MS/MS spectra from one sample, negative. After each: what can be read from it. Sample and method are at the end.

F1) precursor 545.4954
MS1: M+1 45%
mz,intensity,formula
164.8997,1,
461.4728,1,
501.4238,1,
501.5022,100,C35H65O-
502.5066,44,
503.4858,23,C34H63O2-
503.5188,8,
504.4875,7,
504.5309,3,
545.4971,60,precursor
Result: C36H65O3-; most likely C36H66O3 as [M-H]-. No structure assigned. Estimated probability 0.98. RT 6.6 min. CE 20.
Structure candidates for C36H66O3 [M-H]-, most likely first: CCCCCCCCCCCCCCCCCCCCCCCCCCCCCCCc1cc(O)cc(=O)o1 (in silico), p=12%; none of these, p=88%

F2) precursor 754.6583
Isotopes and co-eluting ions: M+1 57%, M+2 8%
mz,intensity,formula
253.2210,4,
261.7764,2,
365.3803,6,C25H49O-
379.3727,2,
411.3787,10,
411.4013,5,C30H51-
412.3930,5,C29H50N-
454.4231,5,
466.4371,3,
708.4496,2,
708.6545,100,C44H86NO5-
709.6590,32,
710.0987,3,
710.6483,23,
Result: Composition C45H88NO7-; not identified further. Likely class: Sphingolipids. Estimated probability 1.00. RT 6.3 min. CE 20.

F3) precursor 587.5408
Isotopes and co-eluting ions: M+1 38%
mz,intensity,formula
425.4592,1,
543.5500,100,C38H71O-
544.5499,42,
545.5311,29,C37H69O2-
545.6055,1,
546.5259,6,
546.5594,5,
547.5718,2,
587.5371,84,precursor
Result: C39H71O3-; most likely C39H72O3 as [M-H]-. No structure assigned. Estimated probability 0.95. RT 7.4 min. CE 20.

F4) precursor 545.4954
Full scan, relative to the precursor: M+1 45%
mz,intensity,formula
501.5043,100,C35H65O-
501.6826,2,
501.8810,2,
502.5106,39,
503.4894,24,
503.5929,3,
504.4889,8,
505.4990,2,
545.4957,57,precursor
Result: C36H65O3-; most likely C36H66O3 as [M-H]-. No structure assigned. Estimated probability 0.98. RT 6.6 min. CE 20.
Structure candidates for C36H66O3 [M-H]-, most likely first: CCCCCCCCCCCCCCCCCCCCCCCCCCCCCCCc1cc(O)cc(=O)o1 (in silico), p=12%; none of these, p=88%

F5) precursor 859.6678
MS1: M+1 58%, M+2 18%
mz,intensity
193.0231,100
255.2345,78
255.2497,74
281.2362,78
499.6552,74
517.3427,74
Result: No annotation. RT 6.3 min. CE 20.

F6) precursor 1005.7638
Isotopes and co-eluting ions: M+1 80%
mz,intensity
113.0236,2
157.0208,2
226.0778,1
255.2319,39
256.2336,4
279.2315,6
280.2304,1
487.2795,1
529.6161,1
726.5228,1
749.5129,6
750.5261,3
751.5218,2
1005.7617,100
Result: No annotation. RT 6.5 min. CE 20.

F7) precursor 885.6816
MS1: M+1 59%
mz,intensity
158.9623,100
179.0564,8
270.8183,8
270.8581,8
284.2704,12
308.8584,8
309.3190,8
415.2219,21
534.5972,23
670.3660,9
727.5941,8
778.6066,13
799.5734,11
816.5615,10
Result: No annotation. RT 6.4 min. CE 20.

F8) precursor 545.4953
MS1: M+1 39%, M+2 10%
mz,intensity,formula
462.4788,1,
501.5034,100,C35H65O-
502.5095,39,
503.4936,28,
504.4962,6,
545.4918,49,precursor
Result: C36H65O3-; most likely C36H66O3 as [M-H]-. No structure assigned. Estimated probability 0.98. RT 6.6 min. CE 20.
Structure candidates for C36H66O3 [M-H]-, most likely first: CCCCCCCCCCCCCCCCCCCCCCCCCCCCCCCc1cc(O)cc(=O)o1 (in silico), p=12%; none of these, p=88%

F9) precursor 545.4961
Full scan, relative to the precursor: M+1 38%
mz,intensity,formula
501.5038,100,C35H65O-
501.5960,1,
502.5113,37,
503.4965,25,
504.4888,9,
545.4976,59,precursor
Result: C36H65O3-; most likely C36H66O3 as [M-H]-. No structure assigned. Likely class: Pyrans. Estimated probability 0.98. RT 6.6 min. CE 20.
Structure candidates for C36H66O3 [M-H]-, most likely first: CCCCCCCCCCCCCCCCCCCCCCCCCCCCCCCc1cc(O)cc(=O)o1 (in silico), p=12%; none of these, p=88%

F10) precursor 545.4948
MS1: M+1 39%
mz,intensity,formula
445.1615,1,
501.5055,100,C35H65O-
501.6567,1,
501.7131,2,
502.5082,43,
502.7186,2,
503.4913,26,
504.4768,7,
545.4958,57,precursor
Result: C36H65O3-; most likely C36H66O3 as [M-H]-. No structure assigned. Likely class: Pyrans. Estimated probability 0.98. RT 6.7 min. CE 20.
Structure candidates for C36H66O3 [M-H]-, most likely first: CCCCCCCCCCCCCCCCCCCCCCCCCCCCCCCc1cc(O)cc(=O)o1 (in silico), p=12%; none of these, p=88%

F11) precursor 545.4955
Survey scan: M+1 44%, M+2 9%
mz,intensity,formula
501.5058,100,C35H65O-
502.5095,38,
503.4859,22,C34H63O2-
504.4861,8,
545.4996,43,precursor
Result: C36H65O3-; most likely C36H66O3 as [M-H]-. No structure assigned. Estimated probability 0.98. RT 6.7 min. CE 20.
Structure candidates for C36H66O3 [M-H]-, most likely first: CCCCCCCCCCCCCCCCCCCCCCCCCCCCCCCc1cc(O)cc(=O)o1 (in silico), p=12%; none of these, p=88%

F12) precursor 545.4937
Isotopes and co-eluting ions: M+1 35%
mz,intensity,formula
449.4975,1,
501.5058,100,C35H65O-
502.5064,37,
502.5816,2,
503.4006,1,
503.4901,28,
504.4860,9,
505.4820,1,
545.4977,51,precursor
Result: C36H65O3-; most likely C36H66O3 as [M-H]-. No structure assigned. Likely class: Pyrans. Estimated probability 0.98. RT 6.6 min. CE 20.
Structure candidates for C36H66O3 [M-H]-, most likely first: CCCCCCCCCCCCCCCCCCCCCCCCCCCCCCCc1cc(O)cc(=O)o1 (in silico), p=12%; none of these, p=88%

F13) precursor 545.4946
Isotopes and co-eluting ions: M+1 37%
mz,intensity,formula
459.4914,2,
461.4868,1,
483.4939,1,
495.7420,1,
501.4174,1,
501.5049,100,C35H65O-
501.8054,2,
502.5096,41,
503.4932,24,
504.4881,12,
545.4963,54,precursor
Result: C36H65O3-; most likely C36H66O3 as [M-H]-. No structure assigned. Estimated probability 0.98. RT 6.7 min. CE 20.
Structure candidates for C36H66O3 [M-H]-, most likely first: CCCCCCCCCCCCCCCCCCCCCCCCCCCCCCCc1cc(O)cc(=O)o1 (in silico), p=12%; none of these, p=88%

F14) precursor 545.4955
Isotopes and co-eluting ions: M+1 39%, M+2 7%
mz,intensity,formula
461.4674,1,
501.5042,100,C35H65O-
502.5091,36,
503.4850,24,C34H63O2-
504.4887,11,
505.4868,4,
545.4963,55,precursor
Result: C36H65O3-; most likely C36H66O3 as [M-H]-. No structure assigned. Likely class: Pyrans. Estimated probability 0.98. RT 6.6 min. CE 20.
Structure candidates for C36H66O3 [M-H]-, most likely first: CCCCCCCCCCCCCCCCCCCCCCCCCCCCCCCc1cc(O)cc(=O)o1 (in silico), p=12%; none of these, p=88%

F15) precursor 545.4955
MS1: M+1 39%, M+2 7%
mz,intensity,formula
501.5049,100,C35H65O-
502.5077,36,
503.4900,29,
504.4937,7,
505.4879,1,
545.4945,48,precursor
Result: C36H65O3-; most likely C36H66O3 as [M-H]-. No structure assigned. Likely class: Pyrans. Estimated probability 0.98. RT 6.6 min. CE 20.
Structure candidates for C36H66O3 [M-H]-, most likely first: CCCCCCCCCCCCCCCCCCCCCCCCCCCCCCCc1cc(O)cc(=O)o1 (in silico), p=12%; none of these, p=88%

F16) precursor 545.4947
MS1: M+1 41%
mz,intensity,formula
501.5058,100,C35H65O-
501.6566,2,
502.5086,45,
503.4905,23,
503.5245,5,
504.4869,6,
505.4921,1,
545.4946,48,precursor
Result: C36H65O3-; most likely C36H66O3 as [M-H]-. No structure assigned. Estimated probability 0.98. RT 6.7 min. CE 20.
Structure candidates for C36H66O3 [M-H]-, most likely first: CCCCCCCCCCCCCCCCCCCCCCCCCCCCCCCc1cc(O)cc(=O)o1 (in silico), p=12%; none of these, p=88%

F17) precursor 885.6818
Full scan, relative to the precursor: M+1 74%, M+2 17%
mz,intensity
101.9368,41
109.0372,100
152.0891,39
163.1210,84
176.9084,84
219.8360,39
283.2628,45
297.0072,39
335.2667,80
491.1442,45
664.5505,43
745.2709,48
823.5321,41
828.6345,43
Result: Unassigned. RT 6.4 min. CE 20.

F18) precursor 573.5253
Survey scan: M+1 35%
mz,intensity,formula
139.0054,1,
518.4987,1,
519.0285,1,
529.5382,100,C37H69O-
530.5377,38,
530.7685,2,
531.5037,16,
531.5436,12,
532.5238,12,
567.7150,3,
573.5248,40,precursor
Result: C38H69O3-; most likely C38H70O3 as [M-H]-. No structure assigned. Estimated probability 0.95. RT 7.3 min. CE 20.
Structure candidates for C38H70O3 [M-H]-, most likely first: CCCCCCCCCCCCCCCCCCCCCCCCCCCCCCCCCc1cc(O)cc(=O)o1 (in silico), p=14%; none of these, p=86%

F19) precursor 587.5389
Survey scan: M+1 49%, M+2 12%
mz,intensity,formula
117.9352,1,
400.7383,2,
469.1545,1,
528.8698,1,
543.5503,100,C38H71O-
544.3340,1,
544.5512,52,
545.0953,1,
545.5285,27,C37H69O2-
546.5253,15,
546.9573,1,
547.5626,1,
587.5379,76,precursor
Result: C39H71O3-; most likely C39H72O3 as [M-H]-. No structure assigned. Estimated probability 0.95. RT 7.4 min. CE 20.

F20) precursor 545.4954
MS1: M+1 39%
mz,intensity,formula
501.5036,100,C35H65O-
502.5077,43,
503.4916,26,
504.4871,7,
504.5204,1,
504.6133,3,
505.5005,3,
545.4941,54,precursor
Result: C36H65O3-; most likely C36H66O3 as [M-H]-. No structure assigned. Likely class: Pyrans. Estimated probability 0.98. RT 6.7 min. CE 20.
Structure candidates for C36H66O3 [M-H]-, most likely first: CCCCCCCCCCCCCCCCCCCCCCCCCCCCCCCc1cc(O)cc(=O)o1 (in silico), p=12%; none of these, p=88%

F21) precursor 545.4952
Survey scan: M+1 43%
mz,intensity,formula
459.4371,1,
462.4926,1,
501.5060,100,C35H65O-
501.5694,2,
501.6548,2,
502.5079,36,
503.4965,22,
504.4838,3,
504.5151,6,
505.2195,1,
545.4921,41,precursor
Result: C36H65O3-; most likely C36H66O3 as [M-H]-. No structure assigned. Likely class: Pyrans. Estimated probability 0.98. RT 6.7 min. CE 20.
Structure candidates for C36H66O3 [M-H]-, most likely first: CCCCCCCCCCCCCCCCCCCCCCCCCCCCCCCc1cc(O)cc(=O)o1 (in silico), p=12%; none of these, p=88%

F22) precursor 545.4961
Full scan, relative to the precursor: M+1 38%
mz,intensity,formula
486.3977,1,
493.6900,3,
501.4243,1,
501.5050,100,C35H65O-
502.5076,46,
503.4803,22,C34H63O2-
503.5118,15,
504.4873,7,
505.4991,2,
545.4943,47,precursor
Result: C36H65O3-; most likely C36H66O3 as [M-H]-. No structure assigned. Estimated probability 0.94. RT 6.6 min. CE 20.
Structure candidates for C36H66O3 [M-H]-, most likely first: CCCCCCCCCCCCCCCCCCCCCCCCCCCCCCCc1cc(O)cc(=O)o1 (in silico), p=12%; none of these, p=88%

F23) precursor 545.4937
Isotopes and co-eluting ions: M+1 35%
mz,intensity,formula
501.5067,100,C35H65O-
501.6014,1,
501.7204,1,
502.5072,38,
503.4851,30,C34H63O2-
504.4879,11,
505.4888,1,
545.4941,50,precursor
Result: C36H65O3-; most likely C36H66O3 as [M-H]-. No structure assigned. Estimated probability 0.98. RT 6.6 min. CE 20.
Structure candidates for C36H66O3 [M-H]-, most likely first: CCCCCCCCCCCCCCCCCCCCCCCCCCCCCCCc1cc(O)cc(=O)o1 (in silico), p=12%; none of these, p=88%

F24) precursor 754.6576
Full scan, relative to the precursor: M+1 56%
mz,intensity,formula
253.2267,6,
265.2238,11,
294.2453,8,C18H32NO2-
365.3802,10,C25H49O-
410.3839,10,
411.3823,27,C26H51O3-
466.4249,9,C29H56NO3-
691.6575,5,
692.6082,7,
708.6476,100,C44H86NO5-
708.7127,11,
708.7885,21,
709.6599,86,
710.6400,9,
Result: Composition C45H88NO7-; not identified further. Likely class: Sphingolipids. Estimated probability 0.99. RT 6.3 min. CE 20.

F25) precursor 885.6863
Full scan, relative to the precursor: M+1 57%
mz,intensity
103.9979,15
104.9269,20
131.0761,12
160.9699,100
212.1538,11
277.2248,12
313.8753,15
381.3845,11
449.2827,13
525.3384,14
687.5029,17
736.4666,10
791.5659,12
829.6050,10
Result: No confident match or formula. RT 6.4 min. CE 20.

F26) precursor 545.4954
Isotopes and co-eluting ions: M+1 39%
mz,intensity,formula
501.5046,100,C35H65O-
502.5036,37,
503.4906,26,
504.4907,5,
545.4960,47,precursor
Result: C36H65O3-; most likely C36H66O3 as [M-H]-. No structure assigned. Estimated probability 0.98. RT 6.6 min. CE 20.
Structure candidates for C36H66O3 [M-H]-, most likely first: CCCCCCCCCCCCCCCCCCCCCCCCCCCCCCCc1cc(O)cc(=O)o1 (in silico), p=12%; none of these, p=88%

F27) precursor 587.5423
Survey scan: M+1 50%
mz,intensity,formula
543.5513,100,C38H71O-
543.6760,2,
543.7014,1,
544.5574,49,
545.5258,18,
545.5588,20,
546.5347,10,
548.5448,1,
587.5396,66,precursor
Result: C39H71O3-; most likely C39H72O3 as [M-H]-. No structure assigned. Estimated probability 0.94. RT 7.3 min. CE 20.

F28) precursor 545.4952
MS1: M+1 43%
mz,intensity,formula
176.8475,1,
417.0568,1,
447.0442,2,
461.4894,2,
495.1259,2,
501.5053,100,C35H65O-
502.5106,36,
503.4693,23,
503.5215,5,
504.4901,6,
545.4917,46,precursor
Result: C36H65O3-; most likely C36H66O3 as [M-H]-. No structure assigned. Estimated probability 0.94. RT 6.7 min. CE 20.
Structure candidates for C36H66O3 [M-H]-, most likely first: CCCCCCCCCCCCCCCCCCCCCCCCCCCCCCCc1cc(O)cc(=O)o1 (in silico), p=12%; none of these, p=88%

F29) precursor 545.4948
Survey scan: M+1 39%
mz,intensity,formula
294.7351,1,
345.2535,2,
461.4875,1,
501.2014,1,
501.5041,100,C35H65O-
501.5740,1,
502.5053,34,
502.6647,2,
503.1793,1,
503.4310,3,
503.4861,27,C34H63O2-
503.6029,1,
504.4836,10,
545.4952,46,precursor
Result: C36H65O3-; most likely C36H66O3 as [M-H]-. No structure assigned. Estimated probability 0.98. RT 6.7 min. CE 20.
Structure candidates for C36H66O3 [M-H]-, most likely first: CCCCCCCCCCCCCCCCCCCCCCCCCCCCCCCc1cc(O)cc(=O)o1 (in silico), p=12%; none of these, p=88%

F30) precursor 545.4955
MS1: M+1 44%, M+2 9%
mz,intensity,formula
461.4765,1,
501.5044,100,C35H65O-
501.7282,1,
502.1163,1,
502.5078,37,
503.4883,28,
504.4773,10,
504.5190,2,
505.4917,3,
545.4988,44,precursor
Result: C36H65O3-; most likely C36H66O3 as [M-H]-. No structure assigned. Estimated probability 0.98. RT 6.7 min. CE 20.
Structure candidates for C36H66O3 [M-H]-, most likely first: CCCCCCCCCCCCCCCCCCCCCCCCCCCCCCCc1cc(O)cc(=O)o1 (in silico), p=12%; none of these, p=88%

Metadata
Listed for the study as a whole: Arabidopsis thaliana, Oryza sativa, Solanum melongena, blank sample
MS platform: Waters XEVO-G2QTOF
Dataset: A lipidome atlas in MS-DIAL 4 (Plants study)
Accession: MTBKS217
